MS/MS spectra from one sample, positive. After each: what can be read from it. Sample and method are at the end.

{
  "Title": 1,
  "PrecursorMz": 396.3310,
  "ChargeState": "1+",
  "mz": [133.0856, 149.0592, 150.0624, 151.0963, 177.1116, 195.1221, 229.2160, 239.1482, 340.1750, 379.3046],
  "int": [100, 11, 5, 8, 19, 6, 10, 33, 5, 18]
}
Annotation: Fragments: 239.1482 C10H23O6+, 177.1116 C8H17O4+, 133.0856 C6H13O3+. C20H46NO6+; most likely C20H42O6 as [M+NH4]+. No structure assigned. Likely class: Organooxygen compounds. (p = 0.95). tR 14.3 min.
Structure candidates for C20H42O6 [M+NH4]+, most likely first: 2-[2-[2-[2-(2-decoxyethoxy)ethoxy]ethoxy]ethoxy]ethanol, CCCCCCCCCCOCCOCCOCCOCCOCCO: 31%; CCCCCC(C)CCCOCCOCCOCCOCCOCCO: 5%; CCCCCCC(C)CCOCCOCCOCCOCCOCCO: 5%; CC(C)CCCCCCCOCCOCCOCCOCCOCCO: 4%; CCCCCCCC(C)COCCOCCOCCOCCOCCO: 3%; other: 52%

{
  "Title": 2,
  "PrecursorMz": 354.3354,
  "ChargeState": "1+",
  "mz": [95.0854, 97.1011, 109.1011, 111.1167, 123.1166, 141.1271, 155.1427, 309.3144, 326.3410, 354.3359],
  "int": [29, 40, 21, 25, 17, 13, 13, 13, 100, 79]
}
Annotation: Assigned ions: 326.3410 C21H44NO+, 97.1011 C7H13+. C22H44NO2+; most likely C22H43NO2 as [M+H]+. No structure assigned. (p = 0.72). tR 23.4 min.

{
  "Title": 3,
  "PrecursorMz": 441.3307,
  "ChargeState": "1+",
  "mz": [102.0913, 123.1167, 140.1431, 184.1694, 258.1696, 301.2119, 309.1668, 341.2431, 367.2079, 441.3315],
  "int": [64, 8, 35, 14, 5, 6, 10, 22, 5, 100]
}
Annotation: Peaks explained: 140.1431 C9H18N+, 102.0913 C5H12NO+. C24H45N2O5+; most likely C24H44N2O5 as [M+H]+. No structure assigned. (p = 0.91). tR 4.8 min.

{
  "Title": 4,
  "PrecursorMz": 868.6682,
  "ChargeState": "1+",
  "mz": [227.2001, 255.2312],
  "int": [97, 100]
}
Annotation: Fragment formulas: 255.2312 C16H31O2+, 227.2001 C14H27O2+. C46H94NO13+; most likely C46H90O13 as [M+NH4]+. No structure assigned. Likely class: Glycerolipids. (p = 0.93). tR 42.7 min.
Structure candidates for C46H90O13 [M+NH4]+, most likely first: CCCCCCCCCCCCCC(=O)OCCOCCOCCOCCOCCOCCOCCOCCOCCOCCOC(=O)CCCCCCCCCCC (in silico): 22%; other: 78%

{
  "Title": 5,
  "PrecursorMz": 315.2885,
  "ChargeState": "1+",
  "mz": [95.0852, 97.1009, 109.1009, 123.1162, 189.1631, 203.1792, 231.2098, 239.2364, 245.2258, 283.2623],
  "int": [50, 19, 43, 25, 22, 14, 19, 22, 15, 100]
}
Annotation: Fragments: 283.2623 C18H35O2+, 123.1162 C9H15+, 109.1009 C8H13+, 95.0852 C7H11+. C19H39O3+; most likely C19H38O3 as [M+H]+. No structure assigned. (p = 0.92). tR 34.0 min.
Structure candidates for C19H38O3 [M+H]+, most likely first: 2-methoxyethyl hexadecanoate, CCCCCCCCCCCCCCCC(=O)OCCOC: 22%; other: 78%

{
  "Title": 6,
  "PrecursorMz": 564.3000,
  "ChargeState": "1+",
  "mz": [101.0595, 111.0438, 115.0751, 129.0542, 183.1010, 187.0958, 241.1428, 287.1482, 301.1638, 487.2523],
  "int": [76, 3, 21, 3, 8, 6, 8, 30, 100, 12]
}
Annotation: Fragments: 487.2523 C24H39O10+, 301.1638 C15H25O6+, 287.1482 C14H23O6+, 183.1010 C10H15O3+, 115.0751 C6H11O2+, 101.0595 C5H9O2+. C26H46NO12+; most likely C26H42O12 as [M+NH4]+. No structure assigned. Likely class: Carboxylic acids and derivatives. (p = 0.95). tR 8.3 min.

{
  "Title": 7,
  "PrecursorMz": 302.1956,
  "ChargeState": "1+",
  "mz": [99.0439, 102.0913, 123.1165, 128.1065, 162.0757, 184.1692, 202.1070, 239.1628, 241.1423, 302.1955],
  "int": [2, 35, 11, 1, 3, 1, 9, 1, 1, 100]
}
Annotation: Assigned ions: 202.1070 C9H16NO4+, 184.1692 C11H22NO+, 162.0757 C6H12NO4+, 123.1165 C9H15+, 102.0913 C5H12NO+, 99.0439 C5H7O2+. Composition C15H28NO5+; not identified further. (p = 1.00). tR 2.8 min.

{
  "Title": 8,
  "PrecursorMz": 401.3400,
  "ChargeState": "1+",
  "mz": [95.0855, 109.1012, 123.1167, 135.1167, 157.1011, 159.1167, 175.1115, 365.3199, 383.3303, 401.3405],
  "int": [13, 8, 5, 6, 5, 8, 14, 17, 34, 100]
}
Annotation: Peaks explained: 383.3303 C27H43O+, 365.3199 C27H41+, 175.1115 C12H15O+, 159.1167 C12H15+, 109.1012 C8H13+, 95.0855 C7H11+. C27H45O2+; most likely C27H44O2 as [M+H]+. No structure assigned. Likely class: Steroids and steroid derivatives. (p = 0.90). tR 30.9 min.
Structure candidates for C27H44O2 [M+H]+, most likely first: CC(C)CCCC(C)C1CCC2C3CC(O)C4=CC(=O)CCC4(C)C3CCC12C: 15%; CC(C)CCCC(C)C1CCC2C3CCC45OC4C(=O)CCC5(C)C3CCC12C: 8%; CC(C)CCCC(C)C1CCC2C3C(O)CC4=CCC(=O)CC4(C)C3CCC12C: 7%; other: 70%

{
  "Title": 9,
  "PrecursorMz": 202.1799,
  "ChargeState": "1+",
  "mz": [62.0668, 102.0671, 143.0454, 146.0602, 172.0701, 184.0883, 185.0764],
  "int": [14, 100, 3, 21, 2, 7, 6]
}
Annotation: Composition C11H24NO2+; not identified further. (p = 0.90). tR 3.6 min.

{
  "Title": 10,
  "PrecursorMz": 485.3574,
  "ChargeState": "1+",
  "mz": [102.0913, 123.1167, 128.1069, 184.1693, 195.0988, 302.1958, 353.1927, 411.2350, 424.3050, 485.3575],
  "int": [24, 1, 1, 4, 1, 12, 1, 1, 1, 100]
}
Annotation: Fragment formulas: 302.1958 C15H28NO5+, 184.1693 C11H22NO+, 123.1167 C9H15+, 102.0913 C5H12NO+. C26H49N2O6+; most likely C26H48N2O6 as [M+H]+. No structure assigned. (p = 0.95). tR 5.3 min.
Structure candidates for C26H48N2O6 [M+H]+, most likely first: CC1(C)CC(OC(=O)CCC(=O)OC2CC(C)(C)N(CCO)C(C)(C)C2)CC(C)(C)N1CCO: 49%; CCON1C(C)(C)CC(OC(=O)CCC(=O)OC2CC(C)(C)N(OCC)C(C)(C)C2)CC1(C)C: 8%; other: 43%

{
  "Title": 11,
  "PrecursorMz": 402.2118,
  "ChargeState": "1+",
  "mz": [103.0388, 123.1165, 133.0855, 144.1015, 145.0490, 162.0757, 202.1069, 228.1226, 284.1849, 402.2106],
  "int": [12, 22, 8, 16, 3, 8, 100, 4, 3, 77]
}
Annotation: Fragments: 202.1069 C9H16NO4+, 144.1015 C7H14NO2+, 123.1165 C9H15+, 103.0388 C4H7O3+. C19H32NO8+; most likely C19H31NO8 as [M+H]+. No structure assigned. Likely class: Carboxylic acids and derivatives. (p = 0.93). tR 2.7 min.
Structure candidates for C19H31NO8 [M+H]+, most likely first: CC1(C)CC(OC(=O)CCC(=O)O)CC(C)(C)N1CCOC(=O)CCC(=O)O (in silico): 22%; other: 78%

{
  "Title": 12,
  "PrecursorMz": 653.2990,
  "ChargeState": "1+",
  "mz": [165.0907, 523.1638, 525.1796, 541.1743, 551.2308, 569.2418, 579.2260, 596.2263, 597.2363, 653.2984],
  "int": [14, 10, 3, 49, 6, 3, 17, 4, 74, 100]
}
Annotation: Fragment formulas: 597.2363 C25H41O16+, 579.2260 C25H39O15+, 551.2308 C24H39O14+, 541.1743 C21H33O16+, 523.1638 C21H31O15+, 165.0907 C10H13O2+. Level 4: C29H48O16 | [M+H]+. tR 15.9 min.

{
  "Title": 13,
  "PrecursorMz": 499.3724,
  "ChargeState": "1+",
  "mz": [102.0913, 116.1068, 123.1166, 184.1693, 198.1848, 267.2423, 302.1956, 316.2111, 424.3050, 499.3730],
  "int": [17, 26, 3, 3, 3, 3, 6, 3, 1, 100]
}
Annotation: Fragment formulas: 316.2111 C16H30NO5+, 302.1956 C15H28NO5+, 267.2423 C16H31N2O+, 123.1166 C9H15+, 116.1068 C6H14NO+, 102.0913 C5H12NO+. C27H51N2O6+; most likely C27H50N2O6 as [M+H]+. No structure assigned. (p = 0.95). tR 8.6 min.

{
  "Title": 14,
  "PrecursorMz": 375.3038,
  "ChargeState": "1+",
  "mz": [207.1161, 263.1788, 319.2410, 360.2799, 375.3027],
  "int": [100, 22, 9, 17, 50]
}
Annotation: Fragments: 319.2410 C24H31+, 263.1788 C20H23+, 207.1161 C16H15+. Best ion formula, uncertain: C28H39+. (p = 0.75). tR 35.2 min.

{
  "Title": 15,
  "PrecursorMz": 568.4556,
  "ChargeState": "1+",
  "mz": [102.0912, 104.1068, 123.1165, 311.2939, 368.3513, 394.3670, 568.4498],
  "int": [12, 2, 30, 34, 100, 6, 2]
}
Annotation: Fragment formulas: 368.3513 C23H46NO2+, 311.2939 C20H39O2+. C33H62NO6+; most likely C33H61NO6 as [M+H]+. No structure assigned. Likely class: Fatty Acyls. (p = 0.97). tR 41.4 min.
Structure candidates for C33H61NO6 [M+H]+, most likely first: CCCCCCCCCCCCCCCCCC(=O)OCCN1C(C)(C)CC(OC(=O)CCC(=O)O)CC1(C)C (in silico): 22%; other: 78%

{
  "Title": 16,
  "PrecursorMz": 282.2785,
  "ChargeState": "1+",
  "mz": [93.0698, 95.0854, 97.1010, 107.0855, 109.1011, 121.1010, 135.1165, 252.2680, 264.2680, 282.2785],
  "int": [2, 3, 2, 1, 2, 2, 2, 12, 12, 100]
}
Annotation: Main product ions: 264.2680 C18H34N+, 252.2680 C17H34N+, 121.1010 C9H13+, 95.0854 C7H11+. C18H37NO2, seen as [M+H-H2O]+: SPB 18:1;O2. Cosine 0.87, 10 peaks. tR 20.2 min.

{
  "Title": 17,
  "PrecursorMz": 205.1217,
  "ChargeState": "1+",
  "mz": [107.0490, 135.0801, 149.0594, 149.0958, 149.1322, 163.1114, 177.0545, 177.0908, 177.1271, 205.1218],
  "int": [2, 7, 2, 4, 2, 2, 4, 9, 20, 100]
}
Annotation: Main product ions: 177.1271 C12H17O+, 177.0908 C11H13O2+. Composition C13H17O2+; not identified further. (p = 0.99). tR 9.2 min.

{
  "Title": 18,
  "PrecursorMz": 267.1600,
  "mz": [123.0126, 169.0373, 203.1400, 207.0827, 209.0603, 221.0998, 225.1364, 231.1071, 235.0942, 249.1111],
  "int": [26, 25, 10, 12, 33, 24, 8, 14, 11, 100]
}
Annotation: Not annotated. tR 5.2 min.

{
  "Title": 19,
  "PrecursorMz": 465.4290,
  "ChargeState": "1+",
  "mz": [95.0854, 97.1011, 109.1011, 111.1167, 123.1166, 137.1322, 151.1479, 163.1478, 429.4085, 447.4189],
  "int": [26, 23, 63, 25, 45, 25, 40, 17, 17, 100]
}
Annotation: Main product ions: 447.4189 C30H55O2+, 109.1011 C8H13+. Composition C30H57O3+; not identified further. (p = 0.97). tR 31.1 min.

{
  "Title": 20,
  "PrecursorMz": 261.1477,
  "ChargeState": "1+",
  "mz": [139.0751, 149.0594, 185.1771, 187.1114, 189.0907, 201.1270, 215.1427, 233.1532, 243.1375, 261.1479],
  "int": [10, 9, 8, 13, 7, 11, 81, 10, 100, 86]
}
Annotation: Assigned ions: 243.1375 C16H19O2+, 215.1427 C15H19O+, 187.1114 C13H15O+. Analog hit: parthenolide | C=C1C(=O)OC2C1CCC(C)=CCCC1(C)OC21 | [M+H-H2O]+ | delta +30.0106 | +CH2O. 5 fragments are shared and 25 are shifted. That gives C16H21O3+. The link is tentative. tR 9.5 min.

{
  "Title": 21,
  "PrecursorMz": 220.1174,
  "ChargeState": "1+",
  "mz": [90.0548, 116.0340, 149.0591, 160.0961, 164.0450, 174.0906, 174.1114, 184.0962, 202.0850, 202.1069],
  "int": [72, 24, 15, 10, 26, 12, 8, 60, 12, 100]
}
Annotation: Losses: H2O (water) to 202.1069. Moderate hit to pantothenic acid, CC(C)(CO)C(O)C(=O)NCCC(=O)O; C9H17NO5 as [M+H]+. The formula is firmer than the structure. tR 2.7 min.

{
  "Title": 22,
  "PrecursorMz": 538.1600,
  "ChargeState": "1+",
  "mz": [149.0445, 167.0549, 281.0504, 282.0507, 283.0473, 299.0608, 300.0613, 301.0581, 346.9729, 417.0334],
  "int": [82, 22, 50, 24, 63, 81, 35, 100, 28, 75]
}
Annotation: No annotation. tR 3.6 min.

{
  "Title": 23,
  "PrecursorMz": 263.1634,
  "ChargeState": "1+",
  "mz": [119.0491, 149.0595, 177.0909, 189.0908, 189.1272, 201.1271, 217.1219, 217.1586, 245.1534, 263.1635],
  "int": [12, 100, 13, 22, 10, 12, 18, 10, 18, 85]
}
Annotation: C16H23O3+; most likely C16H22O3 as [M+H]+. No structure assigned. (p = 0.88). tR 6.8 min.

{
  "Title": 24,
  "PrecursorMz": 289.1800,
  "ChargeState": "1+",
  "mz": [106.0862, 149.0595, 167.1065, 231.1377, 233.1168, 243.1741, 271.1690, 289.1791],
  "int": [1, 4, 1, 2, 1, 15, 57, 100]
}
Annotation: Main product ions: 271.1690 C18H23O2+, 243.1741 C17H23O+, 231.1377 C15H19O2+, 149.0595 C9H9O2+. C18H25O3+; most likely C18H24O3 as [M+H]+. No structure assigned. (p = 0.94). tR 10.7 min.

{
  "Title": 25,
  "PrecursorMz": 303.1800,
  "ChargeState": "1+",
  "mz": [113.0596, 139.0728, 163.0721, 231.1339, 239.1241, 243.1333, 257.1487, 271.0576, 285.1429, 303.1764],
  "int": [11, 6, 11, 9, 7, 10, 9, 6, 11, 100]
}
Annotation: No confident match or formula. tR 4.1 min.

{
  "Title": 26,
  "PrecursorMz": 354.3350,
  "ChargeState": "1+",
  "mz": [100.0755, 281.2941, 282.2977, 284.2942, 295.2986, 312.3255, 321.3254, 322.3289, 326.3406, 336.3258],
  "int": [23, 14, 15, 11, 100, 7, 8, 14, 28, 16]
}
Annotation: Peaks explained: 326.3406 C21H44NO+, 295.2986 C20H39O+. Composition C22H44NO2+; not identified further. (p = 0.99). tR 29.6 min.

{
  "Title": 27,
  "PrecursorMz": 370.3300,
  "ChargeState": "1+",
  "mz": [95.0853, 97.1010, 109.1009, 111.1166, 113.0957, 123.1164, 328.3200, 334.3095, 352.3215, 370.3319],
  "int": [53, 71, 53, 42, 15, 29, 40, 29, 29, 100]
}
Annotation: Assigned ions: 97.1010 C7H13+, 95.0853 C7H11+. C22H44NO3+; most likely C22H43NO3 as [M+H]+. No structure assigned. (p = 0.95). tR 33.1 min.

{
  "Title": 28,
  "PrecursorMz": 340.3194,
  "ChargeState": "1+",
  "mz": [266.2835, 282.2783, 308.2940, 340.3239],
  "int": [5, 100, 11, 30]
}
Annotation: Assigned ions: 308.2940 C20H38NO+, 282.2783 C18H36NO+. Composition C21H42NO2+; not identified further. (p = 0.97). tR 36.9 min.

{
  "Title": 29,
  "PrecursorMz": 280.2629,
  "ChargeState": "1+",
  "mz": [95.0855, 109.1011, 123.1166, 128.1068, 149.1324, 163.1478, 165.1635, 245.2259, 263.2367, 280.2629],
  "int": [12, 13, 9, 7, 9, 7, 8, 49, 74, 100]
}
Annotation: Peaks explained: 263.2367 C18H31O+, 245.2259 C18H29+, 109.1011 C8H13+, 95.0855 C7H11+. Composition C18H34NO+; not identified further. (p = 1.00). tR 22.4 min.

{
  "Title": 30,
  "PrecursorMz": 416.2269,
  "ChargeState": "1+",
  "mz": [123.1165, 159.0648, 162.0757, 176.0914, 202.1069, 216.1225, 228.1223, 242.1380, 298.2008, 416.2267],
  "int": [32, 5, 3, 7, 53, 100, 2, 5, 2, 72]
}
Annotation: Assigned ions: 216.1225 C10H18NO4+, 202.1069 C9H16NO4+, 123.1165 C9H15+. C20H34NO8+; most likely C20H33NO8 as [M+H]+. No structure assigned. (p = 0.96). tR 3.9 min.
Structure candidates for C20H33NO8 [M+H]+, most likely first: COC(=O)CCC(=O)OCCN1C(C)(C)CC(OC(=O)CCC(=O)O)CC1(C)C (in silico): 17%; other: 83%

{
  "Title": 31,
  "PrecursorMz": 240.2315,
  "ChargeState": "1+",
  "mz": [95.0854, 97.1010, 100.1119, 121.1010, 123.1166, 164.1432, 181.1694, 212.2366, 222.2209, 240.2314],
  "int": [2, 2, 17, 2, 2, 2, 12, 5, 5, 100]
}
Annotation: Assigned ions: 222.2209 C15H28N+, 212.2366 C14H30N+, 100.1119 C6H14N+. Composition C15H30NO+; not identified further. (p = 0.96). tR 28.9 min.

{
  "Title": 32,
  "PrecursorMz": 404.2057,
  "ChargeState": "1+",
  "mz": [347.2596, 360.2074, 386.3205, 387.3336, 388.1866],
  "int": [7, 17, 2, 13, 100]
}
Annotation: No confident match or formula. tR 6.7 min.

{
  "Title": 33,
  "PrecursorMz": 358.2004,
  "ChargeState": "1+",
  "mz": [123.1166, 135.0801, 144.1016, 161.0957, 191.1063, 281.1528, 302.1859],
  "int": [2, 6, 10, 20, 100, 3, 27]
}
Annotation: Peaks explained: 191.1063 C12H15O2+, 161.0957 C11H13O+, 135.0801 C9H11O+. Composition C21H28NO4+; not identified further. Likely class: Benzene and substituted derivatives. (p = 1.00). tR 8.9 min.

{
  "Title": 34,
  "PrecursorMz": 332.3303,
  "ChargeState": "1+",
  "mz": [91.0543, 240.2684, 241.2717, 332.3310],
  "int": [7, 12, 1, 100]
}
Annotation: Peaks explained: 240.2684 C16H34N+, 91.0543 C7H7+. [M]+ of C23H42N: Benzyl-dimethyl-tetradecylammonium, CCCCCCCCCCCCCC[N+](C)(C)Cc1ccccc1, or an isomer much like it. Likely class: Benzene and substituted derivatives. (p = 0.97). tR 18.8 min.
Structure candidates for C23H42N [M]+, most likely first: Benzyl-dimethyl-tetradecylammonium, CCCCCCCCCCCCCC[N+](C)(C)Cc1ccccc1: 97%; other: 3%

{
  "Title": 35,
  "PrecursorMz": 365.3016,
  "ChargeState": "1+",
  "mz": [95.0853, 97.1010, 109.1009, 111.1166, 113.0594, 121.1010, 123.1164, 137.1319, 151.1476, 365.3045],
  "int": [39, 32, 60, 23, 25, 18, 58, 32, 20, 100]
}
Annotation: Fragments: 123.1164 C9H15+, 109.1009 C8H13+, 97.1010 C7H13+, 95.0853 C7H11+. Composition C23H41O3+; not identified further. (p = 0.98). tR 34.3 min.

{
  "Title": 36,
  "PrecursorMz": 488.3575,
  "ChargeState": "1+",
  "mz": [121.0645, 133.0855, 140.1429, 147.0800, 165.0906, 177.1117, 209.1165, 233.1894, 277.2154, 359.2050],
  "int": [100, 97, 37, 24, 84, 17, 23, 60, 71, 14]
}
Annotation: Assigned ions: 165.0906 C10H13O2+, 121.0645 C8H9O+. Composition C26H50NO7+; not identified further. Likely class: Benzene and substituted derivatives. (p = 1.00). tR 15.0 min.

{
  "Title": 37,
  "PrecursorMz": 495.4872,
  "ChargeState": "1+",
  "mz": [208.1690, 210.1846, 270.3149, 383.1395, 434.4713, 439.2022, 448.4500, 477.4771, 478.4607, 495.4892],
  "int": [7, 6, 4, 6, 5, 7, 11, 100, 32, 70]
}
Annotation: Peaks explained: 478.4607 C31H60NO2+, 477.4771 C31H61N2O+, 448.4500 C30H58NO+, 434.4713 C30H60N+, 210.1846 C13H24NO+, 208.1690 C13H22NO+. C31H63N2O2+; most likely C31H62N2O2 as [M+H]+. No structure assigned. (p = 0.91). tR 35.0 min.

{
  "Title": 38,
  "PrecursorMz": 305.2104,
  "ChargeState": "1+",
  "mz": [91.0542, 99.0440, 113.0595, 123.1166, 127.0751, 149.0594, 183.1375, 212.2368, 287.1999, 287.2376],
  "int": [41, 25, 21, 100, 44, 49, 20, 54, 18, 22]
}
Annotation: Fragment formulas: 149.0594 C9H9O2+, 123.1166 C9H15+. C19H29O3+; most likely C19H28O3 as [M+H]+. No structure assigned. (p = 0.92). tR 16.3 min.

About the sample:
Sample origin: Homo sapiens
Instrument: LTQ Orbitrap Velos
Preparation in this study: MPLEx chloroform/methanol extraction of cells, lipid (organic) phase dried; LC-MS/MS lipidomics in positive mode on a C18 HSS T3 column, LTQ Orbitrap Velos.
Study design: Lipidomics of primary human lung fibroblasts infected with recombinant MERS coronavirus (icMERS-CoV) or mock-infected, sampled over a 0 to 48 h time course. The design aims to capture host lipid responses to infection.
Method: lipidomics LC-MS/MS, HSST3 column, positive mode
Time: 48 h
Material: primary lung fibroblasts
Treatment: mock infection (control)
Dataset: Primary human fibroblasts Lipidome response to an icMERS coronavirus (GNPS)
